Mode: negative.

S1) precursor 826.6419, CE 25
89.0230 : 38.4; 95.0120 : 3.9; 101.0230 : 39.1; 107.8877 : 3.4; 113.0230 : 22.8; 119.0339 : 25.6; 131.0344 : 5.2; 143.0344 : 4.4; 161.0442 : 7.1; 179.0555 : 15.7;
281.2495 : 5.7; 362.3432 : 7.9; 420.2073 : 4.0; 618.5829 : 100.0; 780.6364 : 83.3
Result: Composition C47H88NO10-; not identified further. It comes off at 10.9 min.
Fragment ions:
131.0344 C5H7O4-
143.0344 C6H7O4-
179.0555 C6H11O6-
281.2495 C18H33O2-
362.3432 C24H44NO-
618.5829 C40H76NO3-
780.6364 C46H86NO8- (CH2O2 lost)

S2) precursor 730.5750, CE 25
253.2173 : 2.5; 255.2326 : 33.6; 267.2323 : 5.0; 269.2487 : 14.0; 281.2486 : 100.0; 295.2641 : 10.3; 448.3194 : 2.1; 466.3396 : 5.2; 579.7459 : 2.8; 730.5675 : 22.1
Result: Lipid PE O-36:1 (C41H82NO7P, [M-H]-); chains and positions are not fixed. It comes off at 10.3 min.
Fragment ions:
255.2326 C16H31O2-
267.2323 C17H31O2-
269.2487 C17H33O2-
281.2486 C18H33O2-
295.2641 C19H35O2-
730.5675 C41H81NO7P- (precursor)

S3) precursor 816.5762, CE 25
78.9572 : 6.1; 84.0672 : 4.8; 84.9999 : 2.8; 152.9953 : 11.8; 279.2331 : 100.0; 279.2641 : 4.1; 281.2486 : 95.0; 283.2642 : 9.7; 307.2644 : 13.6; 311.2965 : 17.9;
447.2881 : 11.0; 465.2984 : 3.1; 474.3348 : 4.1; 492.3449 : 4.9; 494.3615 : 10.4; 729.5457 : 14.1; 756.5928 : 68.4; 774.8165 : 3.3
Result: C44H83NO10P-; most likely C44H84NO10P as [M-H]-. No structure assigned. It comes off at 10.6 min.
Fragment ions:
152.9953 C3H6O5P-
279.2331 C18H31O2-
281.2486 C18H33O2-
283.2642 C18H35O2-
307.2644 C20H35O2-
447.2881 C23H44O6P-
474.3348 C25H49NO5P-
492.3449 C25H51NO6P-
494.3615 C25H53NO6P-

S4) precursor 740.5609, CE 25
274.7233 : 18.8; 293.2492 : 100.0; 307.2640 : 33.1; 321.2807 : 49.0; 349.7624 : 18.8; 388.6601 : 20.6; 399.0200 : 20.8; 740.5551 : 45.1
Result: Composition C42H79NO7P-; not identified further. Likely class: Glycerophospholipids. It comes off at 11.2 min.
Fragment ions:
293.2492 C19H33O2-
307.2640 C20H35O2-
321.2807 C21H37O2-
740.5551 C42H79NO7P- (precursor)

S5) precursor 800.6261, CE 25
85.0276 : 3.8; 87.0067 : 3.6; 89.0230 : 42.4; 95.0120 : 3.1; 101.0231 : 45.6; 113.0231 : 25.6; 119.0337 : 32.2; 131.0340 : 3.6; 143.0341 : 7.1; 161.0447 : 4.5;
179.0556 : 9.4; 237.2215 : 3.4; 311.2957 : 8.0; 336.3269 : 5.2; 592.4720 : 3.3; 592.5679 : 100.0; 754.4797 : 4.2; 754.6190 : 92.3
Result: Composition C45H86NO10-; not identified further. It comes off at 10.9 min.
Fragment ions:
143.0341 C6H7O4-
161.0447 C6H9O5-
179.0556 C6H11O6-
311.2957 C20H39O2-
336.3269 C22H42NO-
592.5679 C38H74NO3-
754.6190 C44H84NO8- (CH2O2 lost)

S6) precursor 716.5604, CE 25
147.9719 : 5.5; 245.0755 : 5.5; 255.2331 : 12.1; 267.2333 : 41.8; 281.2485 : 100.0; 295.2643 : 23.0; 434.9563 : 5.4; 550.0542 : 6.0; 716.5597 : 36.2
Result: Composition C40H79NO7P-; not identified further. It comes off at 11.1 min.
Fragment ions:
255.2331 C16H31O2-
267.2333 C17H31O2-
281.2485 C18H33O2-
295.2643 C19H35O2-
716.5597 C40H79NO7P- (precursor)

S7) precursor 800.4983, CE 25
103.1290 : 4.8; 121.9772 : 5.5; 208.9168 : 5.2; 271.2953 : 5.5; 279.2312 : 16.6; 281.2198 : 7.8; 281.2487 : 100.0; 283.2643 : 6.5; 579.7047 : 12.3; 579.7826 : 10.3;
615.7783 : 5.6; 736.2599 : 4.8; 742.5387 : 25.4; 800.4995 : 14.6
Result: Unassigned. It comes off at 10.0 min.

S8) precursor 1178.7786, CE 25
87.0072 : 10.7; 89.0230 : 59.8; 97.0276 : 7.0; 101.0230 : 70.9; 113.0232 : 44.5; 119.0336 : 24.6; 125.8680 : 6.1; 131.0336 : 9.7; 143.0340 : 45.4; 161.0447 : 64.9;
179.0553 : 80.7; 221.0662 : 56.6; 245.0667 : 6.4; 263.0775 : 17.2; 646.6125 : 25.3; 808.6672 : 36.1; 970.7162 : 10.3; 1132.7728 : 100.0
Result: Composition C61H112NO20-; not identified further. It comes off at 11.2 min.
Fragment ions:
143.0340 C6H7O4-
161.0447 C6H9O5-
179.0553 C6H11O6-
221.0662 C8H13O7-
245.0667 C10H13O7-
263.0775 C10H15O8-
808.6672 C48H90NO8-
1132.7728 C60H110NO18- (CH2O2 lost)

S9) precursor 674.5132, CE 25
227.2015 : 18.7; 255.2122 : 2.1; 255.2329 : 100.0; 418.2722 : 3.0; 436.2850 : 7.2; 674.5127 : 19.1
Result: C37H73NO7P-; most likely C37H74NO7P as [M-H]-. No structure assigned. It comes off at 10.2 min.
Fragment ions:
227.2015 C14H27O2-
255.2329 C16H31O2-
674.5127 C37H73NO7P- (precursor)

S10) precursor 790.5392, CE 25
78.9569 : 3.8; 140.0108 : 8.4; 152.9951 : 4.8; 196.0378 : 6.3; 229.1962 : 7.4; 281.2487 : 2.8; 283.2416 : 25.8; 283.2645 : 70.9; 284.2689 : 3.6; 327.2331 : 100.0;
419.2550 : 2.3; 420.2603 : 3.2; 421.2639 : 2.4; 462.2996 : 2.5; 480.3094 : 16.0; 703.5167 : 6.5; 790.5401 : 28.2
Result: Head-group and chain ions give phosphatidylethanolamine: PE 18:0_22:6, C45H78NO8P, [M-H]-. Double-bond positions are not determined. It comes off at 9.5 min.
Fragment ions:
140.0108 C2H7NO4P-
152.9951 C3H6O5P-
196.0378 C5H11NO5P-
229.1962 C17H25-
283.2645 C18H35O2-
327.2331 C22H31O2-
480.3094 C23H47NO7P-
790.5401 C45H77NO8P- (precursor)

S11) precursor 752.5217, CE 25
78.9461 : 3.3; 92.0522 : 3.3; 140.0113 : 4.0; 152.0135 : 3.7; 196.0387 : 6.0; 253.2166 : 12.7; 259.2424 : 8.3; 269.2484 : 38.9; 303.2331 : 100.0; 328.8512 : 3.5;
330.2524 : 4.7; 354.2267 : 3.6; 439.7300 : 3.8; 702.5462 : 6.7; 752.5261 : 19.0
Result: phosphatidylethanolamine; PE 17:0_20:4; C42H76NO8P; [M-H]-. Chain lengths come from the fragments; sn-positions and double-bond positions are open. It comes off at 9.2 min.
Fragment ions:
140.0113 C2H7NO4P-
196.0387 C5H11NO5P-
253.2166 C16H29O2-
259.2424 C19H31-
269.2484 C17H33O2-
303.2331 C20H31O2-
752.5261 C42H75NO8P- (precursor)

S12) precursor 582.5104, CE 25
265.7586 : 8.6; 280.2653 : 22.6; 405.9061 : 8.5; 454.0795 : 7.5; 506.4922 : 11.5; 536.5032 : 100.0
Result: Composition C35H68NO5-; not identified further. It comes off at 9.6 min.
Fragment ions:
280.2653 C18H34NO-
536.5032 C34H66NO3- (CH2O2 lost)

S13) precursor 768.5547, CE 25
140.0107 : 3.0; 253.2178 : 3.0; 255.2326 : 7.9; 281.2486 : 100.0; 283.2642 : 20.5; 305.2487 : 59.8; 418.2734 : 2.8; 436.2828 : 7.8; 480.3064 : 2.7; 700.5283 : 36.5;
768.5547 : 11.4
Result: Composition C43H79NO8P-; not identified further. It comes off at 10.4 min.
Fragment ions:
255.2326 C16H31O2-
281.2486 C18H33O2-
283.2642 C18H35O2-
305.2487 C20H33O2-
436.2828 C21H43NO6P-
700.5283 C39H75NO7P- (C4H4O lost)
768.5547 C43H79NO8P- (precursor)

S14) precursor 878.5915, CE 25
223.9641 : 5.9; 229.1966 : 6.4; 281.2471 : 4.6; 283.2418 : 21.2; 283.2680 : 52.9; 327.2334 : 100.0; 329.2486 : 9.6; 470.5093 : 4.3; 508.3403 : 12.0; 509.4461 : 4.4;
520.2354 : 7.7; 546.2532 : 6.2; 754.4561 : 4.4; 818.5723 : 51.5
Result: Composition C49H85NO10P-; not identified further. It comes off at 9.3 min.
Fragment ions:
229.1966 C17H25-
327.2334 C22H31O2-
329.2486 C22H33O2-
508.3403 C25H51NO7P-
818.5723 C47H81NO8P- (C2H4O2 lost)

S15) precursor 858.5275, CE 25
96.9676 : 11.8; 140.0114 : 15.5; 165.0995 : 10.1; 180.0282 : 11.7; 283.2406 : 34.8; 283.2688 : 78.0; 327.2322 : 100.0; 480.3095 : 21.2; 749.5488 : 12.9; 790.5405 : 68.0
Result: Lipid PE 40:6 (C45H78NO8P, [M-H+HCOONa]-); chains and positions are not fixed. This ion alone may not settle the call. It comes off at 9.5 min.
Fragment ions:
180.0282 C6H7NNaO4-
327.2322 C22H31O2-
749.5488 C44H78O7P-
790.5405 C45H77NO8P- (CHNaO2 lost)

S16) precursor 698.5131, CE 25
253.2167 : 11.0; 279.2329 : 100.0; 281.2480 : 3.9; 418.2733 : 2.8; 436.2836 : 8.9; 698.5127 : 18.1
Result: Composition C39H73NO7P-; not identified further. Likely class: Glycerophospholipids. It comes off at 9.4 min.
Fragment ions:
253.2167 C16H29O2-
279.2329 C18H31O2-
436.2836 C21H43NO6P-
698.5127 C39H73NO7P- (precursor)

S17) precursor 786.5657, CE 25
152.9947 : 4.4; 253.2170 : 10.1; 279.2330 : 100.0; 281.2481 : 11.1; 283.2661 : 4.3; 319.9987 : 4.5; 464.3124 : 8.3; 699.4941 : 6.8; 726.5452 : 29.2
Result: C43H81NO9P-; most likely C42H80NO7P as [M+HCOO]-. No structure assigned. It comes off at 9.1 min.
Fragment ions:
253.2170 C16H29O2-
279.2330 C18H31O2-
281.2481 C18H33O2-
726.5452 C41H77NO7P- (C2H4O2 lost)

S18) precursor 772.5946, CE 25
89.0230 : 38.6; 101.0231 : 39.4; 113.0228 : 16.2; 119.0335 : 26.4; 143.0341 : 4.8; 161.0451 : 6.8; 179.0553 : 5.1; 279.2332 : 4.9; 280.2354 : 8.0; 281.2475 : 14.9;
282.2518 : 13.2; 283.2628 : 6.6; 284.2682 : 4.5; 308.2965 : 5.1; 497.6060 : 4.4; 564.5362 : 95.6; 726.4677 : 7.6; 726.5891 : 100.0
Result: Composition C43H82NO10-; not identified further. It comes off at 9.8 min.
Fragment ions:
143.0341 C6H7O4-
161.0451 C6H9O5-
179.0553 C6H11O6-
279.2332 C18H31O2-
308.2965 C20H38NO-
564.5362 C36H70NO3-
726.5891 C42H80NO8- (CH2O2 lost)

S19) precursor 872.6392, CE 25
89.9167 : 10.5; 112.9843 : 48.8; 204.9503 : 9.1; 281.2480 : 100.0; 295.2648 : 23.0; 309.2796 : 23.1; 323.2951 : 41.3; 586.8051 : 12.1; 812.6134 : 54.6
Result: Fragments are those of a phosphatidylcholine. Mass fits PC 39:2, C47H90NO8P, as [M+HCOO]-. Sum composition; the individual chains are not resolved. It comes off at 11.2 min.
Fragment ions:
281.2480 C18H33O2-
295.2648 C19H35O2-
309.2796 C20H37O2-
323.2951 C21H39O2-

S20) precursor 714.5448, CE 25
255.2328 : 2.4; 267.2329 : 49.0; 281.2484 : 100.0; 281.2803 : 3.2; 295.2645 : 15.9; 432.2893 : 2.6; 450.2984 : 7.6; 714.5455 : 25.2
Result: Composition C40H77NO7P-; not identified further. Likely class: Glycerophospholipids. It comes off at 11.0 min.
Fragment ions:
267.2329 C17H31O2-
281.2484 C18H33O2-
295.2645 C19H35O2-
450.2984 C22H45NO6P-
714.5455 C40H77NO7P- (precursor)

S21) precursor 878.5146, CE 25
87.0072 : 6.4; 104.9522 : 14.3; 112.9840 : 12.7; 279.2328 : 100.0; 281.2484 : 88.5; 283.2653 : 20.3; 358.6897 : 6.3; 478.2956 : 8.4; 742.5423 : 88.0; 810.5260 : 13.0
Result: Not annotated. It comes off at 10.1 min.

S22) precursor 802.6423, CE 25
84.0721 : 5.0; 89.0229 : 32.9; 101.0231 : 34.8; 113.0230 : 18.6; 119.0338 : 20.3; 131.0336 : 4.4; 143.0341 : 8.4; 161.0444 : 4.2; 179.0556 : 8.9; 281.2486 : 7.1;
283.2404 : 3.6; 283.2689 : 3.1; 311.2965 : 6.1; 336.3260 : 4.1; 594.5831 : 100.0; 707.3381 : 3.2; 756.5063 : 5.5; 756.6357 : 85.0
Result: Composition C45H88NO10-; not identified further. It comes off at 11.3 min.
Fragment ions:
143.0341 C6H7O4-
179.0556 C6H11O6-
281.2486 C18H33O2-
594.5831 C38H76NO3-
756.6357 C44H86NO8- (CH2O2 lost)

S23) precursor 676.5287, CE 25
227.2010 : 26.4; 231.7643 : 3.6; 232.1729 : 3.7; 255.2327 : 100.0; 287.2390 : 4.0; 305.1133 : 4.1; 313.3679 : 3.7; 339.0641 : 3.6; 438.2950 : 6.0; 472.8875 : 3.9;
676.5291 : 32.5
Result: Composition C37H75NO7P-; not identified further. Likely class: Glycerophospholipids. It comes off at 10.5 min.
Fragment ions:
227.2010 C14H27O2-
255.2327 C16H31O2-
676.5291 C37H75NO7P- (precursor)

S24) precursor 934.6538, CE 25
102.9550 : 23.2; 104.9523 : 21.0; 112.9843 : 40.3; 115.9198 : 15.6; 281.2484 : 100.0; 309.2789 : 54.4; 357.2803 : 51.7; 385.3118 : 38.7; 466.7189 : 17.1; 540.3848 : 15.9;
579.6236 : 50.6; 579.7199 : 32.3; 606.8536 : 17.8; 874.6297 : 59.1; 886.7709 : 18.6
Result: Level 3: PC 44:6 | C52H92NO8P | [M+HCOO]-. Sum composition; the individual chains are not resolved. It comes off at 10.5 min.
Fragment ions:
281.2484 C18H33O2-
309.2789 C20H37O2-
357.2803 C24H37O2-
385.3118 C26H41O2-

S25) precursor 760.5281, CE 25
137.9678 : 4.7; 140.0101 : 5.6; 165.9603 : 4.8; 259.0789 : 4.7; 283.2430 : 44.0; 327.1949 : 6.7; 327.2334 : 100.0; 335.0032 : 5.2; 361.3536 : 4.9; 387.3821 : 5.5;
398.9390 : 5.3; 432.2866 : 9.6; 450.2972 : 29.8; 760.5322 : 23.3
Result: C44H75NO7P-; most likely C44H76NO7P as [M-H]-. No structure assigned. It comes off at 9.5 min.
Fragment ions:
283.2430 C21H31-
327.1949 C14H32O6P-
327.2334 C22H31O2-
760.5322 C44H75NO7P- (precursor)

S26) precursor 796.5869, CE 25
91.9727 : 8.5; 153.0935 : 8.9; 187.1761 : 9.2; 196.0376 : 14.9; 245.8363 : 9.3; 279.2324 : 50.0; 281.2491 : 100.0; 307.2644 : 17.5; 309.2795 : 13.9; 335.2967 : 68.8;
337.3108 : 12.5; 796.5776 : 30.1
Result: PE 18:1_22:2, C45H84NO8P, [M-H]-; phosphatidylethanolamine by its class-specific fragments. Chain lengths come from the fragments; sn-positions and double-bond positions are open. It comes off at 11.1 min.
Fragment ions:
196.0376 C5H11NO5P-
279.2324 C18H31O2-
281.2491 C18H33O2-
307.2644 C20H35O2-
309.2795 C20H37O2-
337.3108 C22H41O2-
796.5776 C45H83NO8P- (precursor)

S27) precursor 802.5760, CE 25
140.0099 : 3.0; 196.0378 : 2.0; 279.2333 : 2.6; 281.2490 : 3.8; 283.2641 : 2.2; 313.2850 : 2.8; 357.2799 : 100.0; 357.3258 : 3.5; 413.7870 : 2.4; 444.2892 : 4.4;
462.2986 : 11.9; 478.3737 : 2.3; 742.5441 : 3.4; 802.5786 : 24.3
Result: C47H81NO7P-; most likely C47H82NO7P as [M-H]-. No structure assigned. Likely class: Glycerophospholipids. It comes off at 10.2 min.
Fragment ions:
357.2799 C24H37O2-
444.2892 C23H43NO5P-
462.2986 C23H45NO6P-
802.5786 C47H81NO7P- (precursor)

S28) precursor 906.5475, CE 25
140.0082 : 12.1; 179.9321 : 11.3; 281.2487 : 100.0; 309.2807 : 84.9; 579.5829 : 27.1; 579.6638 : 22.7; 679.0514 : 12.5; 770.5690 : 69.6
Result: No confident match or formula. It comes off at 11.0 min.

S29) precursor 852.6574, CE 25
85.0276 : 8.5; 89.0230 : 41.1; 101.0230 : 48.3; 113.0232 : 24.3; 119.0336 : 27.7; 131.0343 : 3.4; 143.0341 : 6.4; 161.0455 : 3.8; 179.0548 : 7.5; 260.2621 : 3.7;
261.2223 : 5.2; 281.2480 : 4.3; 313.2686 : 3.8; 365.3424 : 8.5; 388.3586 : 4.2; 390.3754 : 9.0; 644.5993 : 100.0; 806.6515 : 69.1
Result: Composition C49H90NO10-; not identified further. It comes off at 11.0 min.
Fragment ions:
143.0341 C6H7O4-
261.2223 C18H29O-
281.2480 C18H33O2-
365.3424 C24H45O2-
388.3586 C26H46NO-
644.5993 C42H78NO3-
806.6515 C48H88NO8- (CH2O2 lost)

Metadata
Species: Homo sapiens
MS platform: Thermo Q Exactive Orbitrap
Preparation in this study: Cell pellets extracted with methanol-chloroform, organic phase dried and reconstituted in 50% isopropanol/acetonitrile; reversed-phase C18 UPLC (CSH), Q Exactive Orbitrap, DDA, positive and negative modes.
Sample metadata: method: negative ion mode; medium: DMEM with 10% fetal bovine serum; strain: RCC4; material: renal cancer cells; genotype: STBD1 knockdown (shSTBD1); extract: methanol-chloroform lipid extraction
Title: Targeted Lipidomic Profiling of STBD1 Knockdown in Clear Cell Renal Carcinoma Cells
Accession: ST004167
